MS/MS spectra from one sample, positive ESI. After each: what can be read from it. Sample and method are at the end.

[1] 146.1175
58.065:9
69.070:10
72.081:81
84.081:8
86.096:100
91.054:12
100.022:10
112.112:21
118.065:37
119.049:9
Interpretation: Peaks explained: 86.096 C5H12N+, 72.081 C4H10N+, 69.070 C5H9+, 58.065 C3H8N+. Composition C7H16NO2+; not identified further. (p = 1.00). Observed at 76 s.

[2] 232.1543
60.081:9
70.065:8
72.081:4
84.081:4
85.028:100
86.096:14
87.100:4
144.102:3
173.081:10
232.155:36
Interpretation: [M+H]+ of CAR 4:0, C11H21NO4 (rule-based lipid annotation). Observed at 67 s.

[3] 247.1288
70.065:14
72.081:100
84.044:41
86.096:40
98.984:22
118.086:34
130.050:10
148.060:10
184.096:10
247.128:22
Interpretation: Assigned ions: 118.086 C5H12NO2+, 86.096 C5H12N+, 84.044 C4H6NO+, 72.081 C4H10N+. Composition C10H19N2O5+; not identified further. (p = 1.00). Observed at 43 s.

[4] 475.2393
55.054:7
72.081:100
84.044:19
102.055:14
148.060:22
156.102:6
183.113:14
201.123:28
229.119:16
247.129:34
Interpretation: Fragment formulas: 247.129 C10H19N2O5+, 201.123 C9H17N2O3+, 72.081 C4H10N+. C20H35N4O9+; most likely C20H34N4O9 as [M+H]+. No structure assigned. (p = 1.00). Observed at 85 s.
Possible structures for C20H34N4O9 [M+H]+ (probability): CC(C)C(NC(=O)C(N)CCC(=O)O)C(=O)NC(C(=O)NC(CCC(=O)O)C(=O)O)C(C)C (in silico) (20%) | something else (80%)

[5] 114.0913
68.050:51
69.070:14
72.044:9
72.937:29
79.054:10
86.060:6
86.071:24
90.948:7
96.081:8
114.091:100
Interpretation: Composition C6H12NO+; not identified further. May be an in-source fragment. (p = 1.00). Observed at 67 s.

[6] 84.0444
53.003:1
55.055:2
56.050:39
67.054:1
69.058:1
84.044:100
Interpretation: Composition C4H6NO+; not identified further. May be an in-source fragment. (p = 0.99). Observed at 96 s.

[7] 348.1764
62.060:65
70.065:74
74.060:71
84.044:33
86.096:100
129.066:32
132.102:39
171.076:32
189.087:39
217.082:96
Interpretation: C14H26N3O7+; most likely C14H25N3O7 as [M+H]+. No structure assigned. (p = 0.95). Observed at 95 s.

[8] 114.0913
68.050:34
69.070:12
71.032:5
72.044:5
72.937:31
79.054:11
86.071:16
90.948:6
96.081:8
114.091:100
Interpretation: Composition C6H12NO+; not identified further. May be an in-source fragment. (p = 1.00). Observed at 94 s.

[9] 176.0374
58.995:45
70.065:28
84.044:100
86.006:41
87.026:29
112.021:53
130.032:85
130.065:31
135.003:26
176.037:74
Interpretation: Composition C6H10NO3S+; not identified further. (p = 0.99). Observed at 46 s.

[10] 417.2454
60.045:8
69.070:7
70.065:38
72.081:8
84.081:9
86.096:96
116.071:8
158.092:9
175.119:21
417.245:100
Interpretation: Fragments: 175.119 C6H15N4O2+, 86.096 C5H12N+, 70.065 C4H8N+. C17H33N6O6+; most likely C17H32N6O6 as [M+H]+. No structure assigned. Class: Polypeptides. (p = 1.00). Observed at 53 s.

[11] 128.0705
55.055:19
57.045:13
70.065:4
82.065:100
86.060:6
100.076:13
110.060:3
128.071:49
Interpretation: Assigned ions: 82.065 C5H8N+, 55.055 C4H7+. Composition C6H10NO2+; not identified further. (p = 1.00). Observed at 65 s.

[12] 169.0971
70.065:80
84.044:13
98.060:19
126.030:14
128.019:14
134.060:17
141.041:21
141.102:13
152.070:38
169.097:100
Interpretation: C8H13N2O2+; most likely C8H12N2O2 as [M+H]+. No structure assigned. (p = 0.82). Observed at 43 s.
Possible structures for C8H12N2O2 [M+H]+ (probability): Cyclo(-Ala-Pro), CC1N=C(O)C2CCCN2C1=O (45%) | N-prop-2-enoylpyrrolidine-2-carboxamide, C=CC(=O)NC(=O)C1CCCN1 (3%) | something else (52%)

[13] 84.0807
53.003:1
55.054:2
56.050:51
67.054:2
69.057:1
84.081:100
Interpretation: Composition C5H10N+; not identified further. May be an in-source fragment. (p = 1.00). Observed at 92 s.

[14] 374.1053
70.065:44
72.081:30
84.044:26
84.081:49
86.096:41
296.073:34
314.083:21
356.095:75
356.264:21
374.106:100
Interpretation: Fragments: 356.095 C13H19NNaO9+, 296.073 C11H15NNaO7+, 86.096 C5H12N+, 84.081 C5H10N+, 72.081 C4H10N+, 70.065 C4H8N+. C13H21NNaO10+; most likely C13H21NO10 as [M+Na]+. No structure assigned. (p = 0.97). Observed at 78 s.
Possible structures for C13H21NO10 [M+Na]+ (probability): N-Acetyl-9-O-acetylneuraminic acid, CC(=O)NC1C(O)CC(O)(C(=O)O)OC1C(O)C(O)COC(C)=O (16%) | CC(=O)NC1C(OC(C)=O)CC(O)(C(=O)O)OC1C(O)C(O)CO (14%) | 7-O-Acetyl-N-acetylneuraminic acid, CC(=O)NC1C(O)CC(O)(C(=O)O)OC1C(OC(C)=O)C(O)CO (7%) | CC(=O)NC1C(O)CC(O)(C(=O)O)OC1C(O)C(CO)OC(C)=O (4%) | something else (59%)

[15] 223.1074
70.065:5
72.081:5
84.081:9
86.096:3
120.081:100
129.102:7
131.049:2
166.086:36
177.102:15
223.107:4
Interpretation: [M+H]+ of C11H14N2O3. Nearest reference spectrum Glycyl-L-phenylalanine, NCC(=O)NC(Cc1ccccc1)C(=O)O; the fit is partial, so an isomer is as likely. Observed at 61 s.

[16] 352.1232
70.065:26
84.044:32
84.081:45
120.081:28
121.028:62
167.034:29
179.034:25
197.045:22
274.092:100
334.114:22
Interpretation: C13H22NO10+; most likely C13H21NO10 as [M+H]+. No structure assigned. (p = 0.98). Observed at 51 s.
Possible structures for C13H21NO10 [M+H]+ (probability): N-Acetyl-9-O-acetylneuraminic acid, CC(=O)NC1C(O)CC(O)(C(=O)O)OC1C(O)C(O)COC(C)=O (25%) | CC(=O)NC1C(OC(C)=O)CC(O)(C(=O)O)OC1C(O)C(O)CO (11%) | 7-O-Acetyl-N-acetylneuraminic acid, CC(=O)NC1C(O)CC(O)(C(=O)O)OC1C(OC(C)=O)C(O)CO (11%) | CC(=O)NC1C(O)CC(O)(C(=O)O)OC1C(O)C(CO)OC(C)=O (4%) | CC(=O)NC(C(O)CC(=O)C(=O)O)C(O)C(O)C(O)COC(C)=O (4%) | something else (45%)

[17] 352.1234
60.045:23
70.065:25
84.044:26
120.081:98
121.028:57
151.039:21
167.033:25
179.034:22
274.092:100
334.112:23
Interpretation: Level 3: related to the [M+H]+ ion of Aceneuramic acid, CC(=O)NC(C(O)CC(=O)C(=O)O)C(O)C(O)C(O)CO, with +C2H2O (+42.0106 Da). 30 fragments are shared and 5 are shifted. So [M+H]+ of C13H21NO10. The formula is firmer than the structure. Observed at 93 s.

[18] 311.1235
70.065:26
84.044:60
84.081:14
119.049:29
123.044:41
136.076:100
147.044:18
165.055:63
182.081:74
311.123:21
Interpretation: Losses: C5H7NO3 (pyroglutamic acid) to 182.081. Characteristic ions: 136.076 tyrosine immonium. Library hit: Glutamyltyrosine; C14H18N2O6; [M+H]+; NC(CCC(=O)NC(Cc1ccc(O)cc1)C(=O)O)C(=O)O. Observed at 49 s.

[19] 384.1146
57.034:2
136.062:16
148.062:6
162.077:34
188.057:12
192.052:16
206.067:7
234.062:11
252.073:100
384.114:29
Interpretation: Main product ions: 252.073 C9H10N5O4+, 234.062 C9H8N5O3+, 192.052 C7H6N5O2+, 188.057 C8H6N5O+, 162.077 C7H8N5+, 136.062 C5H6N5+. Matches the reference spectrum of S-N6-succinyladenosine. Formula C14H17N5O8, ion [M+H]+, structure O=C(O)CC(Nc1ncnc2c1ncn2C1OC(CO)C(O)C1O)C(=O)O. Regioisomers cannot be ruled out by MS2. Observed at 69 s.

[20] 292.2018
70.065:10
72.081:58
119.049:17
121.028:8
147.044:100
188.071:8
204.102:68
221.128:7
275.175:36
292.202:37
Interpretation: Fragment formulas: 204.102 C12H14NO2+, 147.044 C9H7O2+, 72.081 C4H10N+. Level 3: related to the [M+H]+ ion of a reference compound, NCCCCNCCCNC(=O)C=Cc1ccccc1, with +O (+15.9949 Da). 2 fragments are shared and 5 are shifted. Formula C16H25N3O2, [M+H]+. The formula is firmer than the structure. Observed at 81 s.

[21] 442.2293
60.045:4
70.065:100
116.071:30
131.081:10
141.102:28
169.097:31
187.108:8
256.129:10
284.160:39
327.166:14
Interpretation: C19H32N5O7+; most likely C19H31N5O7 as [M+H]+. No structure assigned. (p = 0.99). Observed at 82 s.
Possible structures for C19H31N5O7 [M+H]+ (probability): CC(NC(=O)C1CCCN1C(=O)C(C)NC(=O)C(N)CO)C(=O)N1CCCC1C(=O)O (in silico) (18%) | something else (82%)

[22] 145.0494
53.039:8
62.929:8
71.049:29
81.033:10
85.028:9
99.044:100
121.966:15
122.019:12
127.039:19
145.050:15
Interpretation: Composition C6H9O4+; not identified further. (p = 1.00). Observed at 52 s.

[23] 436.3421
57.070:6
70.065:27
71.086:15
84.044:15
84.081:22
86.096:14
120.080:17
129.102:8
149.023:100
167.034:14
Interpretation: Composition C26H46NO4+; not identified further. Class: Benzene and substituted derivatives. (p = 0.99). Observed at 67 s.

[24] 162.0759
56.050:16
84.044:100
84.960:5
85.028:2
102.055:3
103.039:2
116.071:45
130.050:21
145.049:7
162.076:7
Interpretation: C6H11NO4, seen as [M+H]+. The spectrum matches Glutamic acid gamma methyl ester, COC(=O)CCC(N)C(=O)O (MSI level 2). Observed at 62 s.

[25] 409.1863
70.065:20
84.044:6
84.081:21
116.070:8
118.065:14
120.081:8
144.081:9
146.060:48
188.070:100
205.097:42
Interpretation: Composition C22H25N4O4+; not identified further. (p = 1.00). Observed at 69 s.
Possible structures for C11H12N2O2 [2M+H]+ (probability): Tryptophan, NC(Cc1c[nH]c2ccccc12)C(=O)O (30%) | something else (70%)

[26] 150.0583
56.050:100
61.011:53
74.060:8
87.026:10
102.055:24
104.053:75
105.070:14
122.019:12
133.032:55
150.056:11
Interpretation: C5H11NO2S, seen as [M+H]+. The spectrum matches Methionine, OC(=O)C(N)CCSC (MSI level 2). Observed at 70 s.

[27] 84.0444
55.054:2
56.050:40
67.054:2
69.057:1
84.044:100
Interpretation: Composition C4H6NO+; not identified further. May be an in-source fragment. (p = 0.99). Observed at 60 s.

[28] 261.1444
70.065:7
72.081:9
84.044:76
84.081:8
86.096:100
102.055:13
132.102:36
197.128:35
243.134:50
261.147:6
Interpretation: C11H21N2O5+; most likely C11H20N2O5 as [M+H]+. No structure assigned. Class: Carboxylic acids and derivatives. (p = 0.99). Observed at 54 s.
Possible structures for C11H20N2O5 [M+H]+ (probability): Glu-Leu, CC(C)CC(NC(=O)C(N)CCC(=O)O)C(=O)O (19%) | glutamylisoleucine, CCC(C)C(NC(=O)C(N)CCC(=O)O)C(=O)O (10%) | something else (71%)

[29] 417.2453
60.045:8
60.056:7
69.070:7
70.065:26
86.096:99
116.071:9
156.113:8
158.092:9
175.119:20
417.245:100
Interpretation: Fragment formulas: 86.096 C5H12N+, 70.065 C4H8N+. C17H33N6O6+; most likely C17H32N6O6 as [M+H]+. No structure assigned. (p = 1.00). Observed at 97 s.

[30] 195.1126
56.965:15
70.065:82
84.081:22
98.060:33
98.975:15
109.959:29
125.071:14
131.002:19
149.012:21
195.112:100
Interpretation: Composition C10H15N2O2+; not identified further. (p = 0.92). Observed at 101 s.
Possible structures for C10H14N2O2 [M+H]+ (probability): O=C1C2CCCN2C(=O)C2CCCN12 (38%) | 2-[2-(pyrrolidin-2-ylmethyl)-1,3-oxazol-4-yl]acetaldehyde, O=CCc1coc(CC2CCCN2)n1 (6%) | 2-methyl-1-[(2S)-pyrrolidine-2-carbonyl]-2H-pyrrol-5-one, CC1C=CC(=O)N1C(=O)C1CCCN1 (3%) | something else (53%)

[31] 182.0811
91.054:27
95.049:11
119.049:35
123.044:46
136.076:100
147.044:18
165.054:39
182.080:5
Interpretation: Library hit: Tyrosine; C9H11NO3; [M+H]+; NC(Cc1ccc(O)cc1)C(=O)O. Observed at 52 s.

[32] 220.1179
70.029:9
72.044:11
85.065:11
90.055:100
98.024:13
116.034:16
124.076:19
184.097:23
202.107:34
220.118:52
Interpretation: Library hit: pantothenic acid; C9H17NO5; [M+H]+; CC(C)(CO)C(O)C(=O)NCCC(=O)O. Observed at 67 s.

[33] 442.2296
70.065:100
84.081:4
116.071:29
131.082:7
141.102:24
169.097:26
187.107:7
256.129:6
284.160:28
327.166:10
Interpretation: C19H32N5O7+; most likely C19H31N5O7 as [M+H]+. No structure assigned. (p = 0.99). Observed at 53 s.
Possible structures for C19H31N5O7 [M+H]+ (probability): CC(NC(=O)C1CCCN1C(=O)C(C)NC(=O)C(N)CO)C(=O)N1CCCC1C(=O)O (in silico) (18%) | something else (82%)

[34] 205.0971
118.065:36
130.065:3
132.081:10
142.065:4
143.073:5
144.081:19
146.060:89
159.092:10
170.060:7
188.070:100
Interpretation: Losses: H3N (ammonia) to 188.070, CH2O2 (formic acid (or H2O + CO)) to 159.092. Characteristic ions: 159.092 tryptophan immonium. Putatively Tryptophan (C11H12N2O2, [M+H]+): NC(Cc1c[nH]c2ccccc12)C(=O)O. Observed at 93 s.

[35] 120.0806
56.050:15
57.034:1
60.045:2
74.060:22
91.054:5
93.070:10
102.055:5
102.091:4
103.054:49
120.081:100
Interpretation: Assigned ions: 103.054 C8H7+, 93.070 C7H9+, 91.054 C7H7+, 56.050 C3H6N+. Composition C8H10N+; not identified further. (p = 1.00). Observed at 45 s.

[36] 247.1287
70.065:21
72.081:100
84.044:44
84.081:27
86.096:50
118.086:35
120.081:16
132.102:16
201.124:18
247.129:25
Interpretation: Peaks explained: 86.096 C5H12N+, 72.081 C4H10N+. C10H19N2O5+; most likely C10H18N2O5 as [M+H]+. No structure assigned. (p = 0.94). Observed at 79 s.
Possible structures for C10H18N2O5 [M+H]+ (probability): gamma-glutamylvaline, CC(C)C(NC(=O)CCC(N)C(=O)O)C(=O)O (25%) | H-glu-val-oh, CC(C)C(NC(=O)C(N)CCC(=O)O)C(=O)O (7%) | Asp-Ile, CCC(C)C(NC(=O)C(N)CC(=O)O)C(=O)O (5%) | 2-amino-5-[[(1S)-1-carboxybutyl]amino]-5-oxopentanoic acid, CCCC(NC(=O)CCC(N)C(=O)O)C(=O)O (4%) | something else (59%)

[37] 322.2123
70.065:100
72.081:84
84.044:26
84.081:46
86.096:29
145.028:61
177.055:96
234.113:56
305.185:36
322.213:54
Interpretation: C17H28N3O3+; most likely C17H27N3O3 as [M+H]+. No structure assigned. (p = 0.96). Observed at 102 s.
Possible structures for C17H27N3O3 [M+H]+ (probability): COc1cc(C=CC(=O)NCCCCNCCCN)ccc1O (24%) | COc1cc(C=CC(=O)NCCCNCCCCN)ccc1O (in silico) (5%) | something else (71%)

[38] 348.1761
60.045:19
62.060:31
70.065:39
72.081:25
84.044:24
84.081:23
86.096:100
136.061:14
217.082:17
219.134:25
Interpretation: Assigned ions: 86.096 C5H12N+, 70.065 C4H8N+, 62.060 C2H8NO+. C14H26N3O7+; most likely C14H25N3O7 as [M+H]+. No structure assigned. (p = 0.99). Observed at 59 s.

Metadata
Source: Mus musculus
Acquired on: Q Exactive
Material: small intestine tissue
Time: 12 days post infection
Treatment: uninfected control
Distance from anus: 25 cm
Health: healthy
Method: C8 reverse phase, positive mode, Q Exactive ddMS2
Setting: jejunum
Dataset: Mice GIMap Small-Intestine Positive
